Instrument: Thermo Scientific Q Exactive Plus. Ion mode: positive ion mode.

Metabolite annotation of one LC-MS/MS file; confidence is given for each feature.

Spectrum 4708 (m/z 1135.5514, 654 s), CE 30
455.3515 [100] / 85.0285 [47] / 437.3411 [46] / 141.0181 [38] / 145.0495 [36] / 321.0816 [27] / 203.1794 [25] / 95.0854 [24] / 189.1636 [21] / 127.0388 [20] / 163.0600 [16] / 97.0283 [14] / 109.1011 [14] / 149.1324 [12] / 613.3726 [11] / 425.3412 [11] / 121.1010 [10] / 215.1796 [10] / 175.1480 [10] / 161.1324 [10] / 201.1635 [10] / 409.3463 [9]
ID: C54H87O25+; most likely C54H86O25 as [M+H]+. No structure assigned. Confidence 0.97.
Annotated peaks: 455.3515: C30H47O3+; 437.3411: C30H45O2+; 425.3412: C29H45O2+; 409.3463: C29H45O+; 321.0816: C12H17O10+; 215.1796: C16H23+; 203.1794: C15H23+; 201.1635: C15H21+; 189.1636: C14H21+; 175.1480: C13H19+; 163.0600: C6H11O5+; 161.1324: C12H17+; 149.1324: C11H17+; 145.0495: C6H9O4+; 141.0181: C6H5O4+; 127.0388: C6H7O3+; 121.1010: C9H13+; 109.1011: C8H13+; 97.0283: C5H5O2+; 95.0854: C7H11+; 85.0285: C4H5O2+

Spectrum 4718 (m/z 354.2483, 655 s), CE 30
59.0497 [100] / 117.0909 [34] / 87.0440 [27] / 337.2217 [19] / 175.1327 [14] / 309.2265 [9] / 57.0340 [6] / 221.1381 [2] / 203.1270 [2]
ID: C16H36NO7+; most likely C16H32O7 as [M+NH4]+. No structure assigned. Confidence 0.99.
Annotated peaks: 337.2217: C16H33O7+ (loss of NH3); 309.2265: C15H33O6+ (loss of CH3NO); 175.1327: C9H19O3+; 117.0909: C6H13O2+; 87.0440: C4H7O2+; 59.0497: C3H7O+; 57.0340: C3H5O+
Chance of each structure for C16H32O7 [M+NH4]+: 11% CC(O)COC(C)COC(C)COC(C)COC(C)COC=O (in silico); 5% CC(COC(C)COC(C)COC(C)COC(C)CO)OC=O (in silico); 84% other

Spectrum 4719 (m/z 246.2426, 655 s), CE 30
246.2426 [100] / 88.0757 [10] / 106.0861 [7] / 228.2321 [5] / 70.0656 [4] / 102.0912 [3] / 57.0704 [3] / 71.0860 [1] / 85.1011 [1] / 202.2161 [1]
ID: Composition C14H32NO2+; not identified further. Confidence 1.00.
Annotated peaks: 246.2426: C14H32NO2+ precursor; 228.2321: C14H30NO+ (loss of H2O); 202.2161: C12H28NO+ (loss of C2H4O); 85.1011: C6H13+; 71.0860: C5H11+; 57.0704: C4H9+

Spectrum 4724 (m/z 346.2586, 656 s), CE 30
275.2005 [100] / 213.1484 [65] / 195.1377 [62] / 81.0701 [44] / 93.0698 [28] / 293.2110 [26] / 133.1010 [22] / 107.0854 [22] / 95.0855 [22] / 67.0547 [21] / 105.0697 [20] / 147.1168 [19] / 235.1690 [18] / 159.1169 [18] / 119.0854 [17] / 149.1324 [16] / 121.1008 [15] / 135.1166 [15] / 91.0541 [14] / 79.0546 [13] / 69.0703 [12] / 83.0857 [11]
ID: C18H36NO5+; most likely C18H32O5 as [M+NH4]+. No structure assigned. Class: Fatty Acyls. Confidence 0.94.
Annotated peaks: 293.2110: C18H29O3+ (loss of 2 H2O + NH3); 275.2005: C18H27O2+ (loss of H9NO3); 235.1690: C15H23O2+; 213.1484: C12H21O3+; 159.1169: C12H15+; 149.1324: C11H17+; 147.1168: C11H15+; 135.1166: C10H15+; 121.1008: C9H13+; 119.0854: C9H11+; 107.0854: C8H11+; 105.0697: C8H9+; 95.0855: C7H11+; 93.0698: C7H9+; 91.0541: C7H7+; 83.0857: C6H11+; 81.0701: C6H9+; 79.0546: C6H7+; 69.0703: C5H9+; 67.0547: C5H7+

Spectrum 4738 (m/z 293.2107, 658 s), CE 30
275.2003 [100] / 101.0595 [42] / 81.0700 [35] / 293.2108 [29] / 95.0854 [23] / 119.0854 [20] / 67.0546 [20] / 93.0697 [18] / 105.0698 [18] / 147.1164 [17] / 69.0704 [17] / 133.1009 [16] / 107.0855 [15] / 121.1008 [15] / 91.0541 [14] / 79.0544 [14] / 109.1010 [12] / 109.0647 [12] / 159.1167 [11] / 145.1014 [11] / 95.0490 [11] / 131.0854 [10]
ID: Composition C18H29O3+; not identified further. Confidence 1.00. Possibly an in-source product of 4724.
Annotated peaks: 293.2108: C18H29O3+ precursor; 275.2003: C18H27O2+ (loss of H2O); 159.1167: C12H15+; 147.1164: C11H15+; 145.1014: C11H13+; 131.0854: C10H11+; 121.1008: C9H13+; 119.0854: C9H11+; 109.1010: C8H13+; 109.0647: C7H9O+; 107.0855: C8H11+; 105.0698: C8H9+; 101.0595: C5H9O2+; 95.0854: C7H11+; 95.0490: C6H7O+; 93.0697: C7H9+; 91.0541: C7H7+; 81.0700: C6H9+; 79.0544: C6H7+; 69.0704: C5H9+; 67.0546: C5H7+

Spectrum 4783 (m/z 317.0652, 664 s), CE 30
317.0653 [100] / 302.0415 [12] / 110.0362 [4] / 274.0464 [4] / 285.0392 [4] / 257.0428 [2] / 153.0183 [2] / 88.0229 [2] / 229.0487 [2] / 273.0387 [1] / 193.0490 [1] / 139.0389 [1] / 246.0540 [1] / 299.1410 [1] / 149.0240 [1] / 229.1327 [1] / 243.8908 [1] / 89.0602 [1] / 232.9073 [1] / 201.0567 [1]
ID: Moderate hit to Isorhamnetin, Oc1cc(O)c2c(=O)c(O)c(-c3ccc(O)c(OC)c3)oc2c1; C16H12O7 as [M+H]+. The formula is firmer than the structure. The spectrum does not separate it from Tamarixetin (COc1ccc(-c2oc3cc(O)cc(O)c3c(=O)c2O)cc1O). Compound class: Flavonoids.
Annotated peaks: 317.0653: C16H13O7+ precursor; 302.0415: C15H10O7+•; 285.0392: C15H9O6+ (loss of CH4O); 274.0464: C14H10O6+•; 273.0387: C14H9O6+ (loss of C2H4O); 229.0487: C13H9O4+ (loss of C3H4O3); 153.0183: C7H5O4+; 139.0389: C7H7O3+

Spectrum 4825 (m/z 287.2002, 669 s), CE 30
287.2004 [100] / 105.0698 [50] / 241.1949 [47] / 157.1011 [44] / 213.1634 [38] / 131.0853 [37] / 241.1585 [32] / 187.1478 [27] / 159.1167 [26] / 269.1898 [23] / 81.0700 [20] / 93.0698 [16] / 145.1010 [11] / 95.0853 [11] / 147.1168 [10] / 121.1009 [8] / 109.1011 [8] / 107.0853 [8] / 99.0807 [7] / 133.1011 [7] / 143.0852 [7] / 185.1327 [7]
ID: Composition C19H27O2+; not identified further. Confidence 0.99.
Annotated peaks: 287.2004: C19H27O2+ precursor; 269.1898: C19H25O+ (loss of H2O); 241.1949: C18H25+ (loss of CH2O2); 241.1585: C17H21O+ (loss of C2H6O); 213.1634: C16H21+ (loss of C3H6O2); 187.1478: C14H19+; 185.1327: C14H17+; 159.1167: C12H15+; 157.1011: C12H13+; 147.1168: C11H15+; 145.1010: C11H13+; 143.0852: C11H11+; 131.0853: C10H11+; 121.1009: C9H13+; 109.1011: C8H13+; 107.0853: C8H11+; 105.0698: C8H9+; 99.0807: C6H11O+; 95.0853: C7H11+; 93.0698: C7H9+; 81.0700: C6H9+

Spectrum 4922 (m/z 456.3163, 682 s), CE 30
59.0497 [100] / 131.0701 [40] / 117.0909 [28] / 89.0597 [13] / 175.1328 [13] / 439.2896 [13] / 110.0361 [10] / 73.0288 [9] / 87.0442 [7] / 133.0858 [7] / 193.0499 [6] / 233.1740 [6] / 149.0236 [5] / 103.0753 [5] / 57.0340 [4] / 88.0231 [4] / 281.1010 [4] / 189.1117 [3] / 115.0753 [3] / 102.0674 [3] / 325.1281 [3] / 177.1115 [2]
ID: C21H46NO9+; most likely C21H42O9 as [M+NH4]+. No structure assigned. Confidence 0.93.
Annotated peaks: 439.2896: C21H43O9+ (loss of NH3); 233.1740: C12H25O4+; 193.0499: C10H9O4+; 175.1328: C9H19O3+; 149.0236: C8H5O3+; 131.0701: C6H11O3+; 117.0909: C6H13O2+; 110.0361: C6H6O2+•; 103.0753: C5H11O2+; 89.0597: C4H9O2+; 87.0442: C4H7O2+; 73.0288: C3H5O2+; 59.0497: C3H7O+
Chance of each structure for C21H42O9 [M+NH4]+: 8% CC(O)COC(C)COC(C)COC(C)COC(C)COC(C)COCCC(=O)O; 6% CC(O)COC(C)COC(C)COC(C)COC(C)COC(C)COC(C)C(=O)O (in silico); 86% other

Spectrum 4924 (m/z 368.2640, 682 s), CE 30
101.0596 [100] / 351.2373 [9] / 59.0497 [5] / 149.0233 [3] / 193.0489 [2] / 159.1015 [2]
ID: C17H38NO7+; most likely C17H34O7 as [M+NH4]+. No structure assigned. Confidence 0.97.
Annotated peaks: 351.2373: C17H35O7+ (loss of NH3); 101.0596: C5H9O2+; 59.0497: C3H7O+
Chance of each structure for C17H34O7 [M+NH4]+: 8% CC(=O)OCC(C)OCC(C)OCC(C)OCC(C)OCC(C)O (in silico); 5% CC(=O)OCCCOCCCOCCCOCCCOCCCO (in silico); 3% CC(=O)OC(C)COC(C)COC(C)COC(C)COC(C)CO (in silico); 84% other

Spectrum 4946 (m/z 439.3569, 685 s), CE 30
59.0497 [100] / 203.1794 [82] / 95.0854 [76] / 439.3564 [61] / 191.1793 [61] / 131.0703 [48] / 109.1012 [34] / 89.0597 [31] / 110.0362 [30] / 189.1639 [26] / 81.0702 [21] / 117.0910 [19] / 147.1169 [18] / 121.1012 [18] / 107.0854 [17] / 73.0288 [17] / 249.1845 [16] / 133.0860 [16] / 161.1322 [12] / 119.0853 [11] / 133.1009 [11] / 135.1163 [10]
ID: Composition C30H47O2+; not identified further. Confidence 0.97.
Annotated peaks: 439.3564: C30H47O2+ precursor; 249.1845: C16H25O2+; 203.1794: C15H23+; 191.1793: C14H23+; 189.1639: C14H21+; 161.1322: C12H17+; 147.1169: C11H15+; 135.1163: C10H15+; 121.1012: C9H13+; 119.0853: C9H11+; 117.0910: C6H13O2+; 110.0362: C6H6O2+•; 109.1012: C8H13+; 107.0854: C8H11+; 95.0854: C7H11+; 81.0702: C6H9+; 73.0288: C3H5O2+; 59.0497: C3H7O+

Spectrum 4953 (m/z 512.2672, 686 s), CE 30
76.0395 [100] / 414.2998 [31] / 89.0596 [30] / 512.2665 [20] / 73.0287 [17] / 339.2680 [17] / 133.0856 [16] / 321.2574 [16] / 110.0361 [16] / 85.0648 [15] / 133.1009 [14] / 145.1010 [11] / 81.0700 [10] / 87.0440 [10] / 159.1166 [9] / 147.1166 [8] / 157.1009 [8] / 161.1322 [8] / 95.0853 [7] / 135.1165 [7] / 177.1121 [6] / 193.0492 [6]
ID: Composition C26H42NO7S+; not identified further. Class: Steroids and steroid derivatives. Confidence 0.92.
Annotated peaks: 512.2665: C26H42NO7S+ precursor; 414.2998: C26H40NO3+ (loss of H2O4S); 339.2680: C24H35O+; 321.2574: C24H33+; 193.0492: C10H9O4+; 161.1322: C12H17+; 159.1166: C12H15+; 157.1009: C12H13+; 147.1166: C11H15+; 145.1010: C11H13+; 135.1165: C10H15+; 110.0361: C6H6O2+•; 95.0853: C7H11+; 87.0440: C4H7O2+; 85.0648: C5H9O+; 81.0700: C6H9+; 76.0395: C2H6NO2+; 73.0287: C3H5O2+
Chance of each structure: 12% CC(CCC(=O)NCC(=O)O)C1CCC2C3CC=C4CC(OS(=O)(=O)O)CCC4(C)C3CCC12C as [M+H]+; 4% CC(CCC(=O)NCC(=O)O)C1CCC2C3C(O)CC4CC(OS(=O)(=O)O)CCC4(C)C3CCC12C as [M+H-H2O]+; 84% other

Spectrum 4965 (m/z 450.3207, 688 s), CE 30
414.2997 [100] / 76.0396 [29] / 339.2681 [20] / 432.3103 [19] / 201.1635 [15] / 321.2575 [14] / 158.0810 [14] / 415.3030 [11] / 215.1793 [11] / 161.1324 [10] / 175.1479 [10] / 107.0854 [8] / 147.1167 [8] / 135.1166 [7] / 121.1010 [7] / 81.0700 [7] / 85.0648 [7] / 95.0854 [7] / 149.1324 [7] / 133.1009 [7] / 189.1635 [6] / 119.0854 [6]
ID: Glycoursodeoxycholic acid, C26H43NO5, [M+H]+, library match (level 2). SMILES CC(CCC(=O)NCC(=O)O)C1CCC2C3C(O)CC4CC(O)CCC4(C)C3CCC12C Could also be glycodeoxycholic acid (CC(CCC(=O)NCC(=O)O)C1CCC2C3CCC4CC(O)CCC4(C)C3CC(O)C12C). (Steroids and steroid derivatives).
Annotated peaks: 432.3103: C26H42NO4+ (loss of H2O); 414.2997: C26H40NO3+ (loss of 2 H2O); 339.2681: C24H35O+; 321.2575: C24H33+; 215.1793: C16H23+; 201.1635: C15H21+; 189.1635: C14H21+; 175.1479: C13H19+; 161.1324: C12H17+; 158.0810: C7H12NO3+; 149.1324: C11H17+; 147.1167: C11H15+; 135.1166: C10H15+; 121.1010: C9H13+; 119.0854: C9H11+; 107.0854: C8H11+; 95.0854: C7H11+; 85.0648: C5H9O+; 81.0700: C6H9+; 76.0396: C2H6NO2+
